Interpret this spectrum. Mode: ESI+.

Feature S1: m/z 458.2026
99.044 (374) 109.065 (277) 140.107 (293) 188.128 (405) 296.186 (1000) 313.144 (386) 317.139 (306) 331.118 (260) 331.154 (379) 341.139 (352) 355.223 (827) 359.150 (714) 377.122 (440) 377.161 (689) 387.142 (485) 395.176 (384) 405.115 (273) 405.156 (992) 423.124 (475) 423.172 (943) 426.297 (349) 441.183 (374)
The ion is C21H32NO10+. Eluted at 5.0 min.
Peaks:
  377.161 C20H25O7+ (loss of CH7NO3)
  359.150 C20H23O6+ (loss of CH9NO4)
  341.139 C20H21O5+ (loss of CH11NO5)
  331.154 C19H23O5+ (loss of C2H9NO5)
  331.118 C18H19O6+ (loss of C3H13NO4)
  317.139 C18H21O5+ (loss of C3H11NO5)
  313.144 C19H21O4+ (loss of C2H11NO6)
  296.186 C16H26NO4+ (loss of C5H6O6)
  188.128 C9H18NO3+
  109.065 C7H9O+
  99.044 C5H7O2+

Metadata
Source given for the study: environmental samples
Acquired on: Q Exactive
Study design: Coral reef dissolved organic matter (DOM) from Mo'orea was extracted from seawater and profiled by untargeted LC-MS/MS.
Setting: coral reef, Mo'orea
Method: Q Exactive LC-MS/MS, PPL extract
Material: seawater DOM (PPL extract)
Title: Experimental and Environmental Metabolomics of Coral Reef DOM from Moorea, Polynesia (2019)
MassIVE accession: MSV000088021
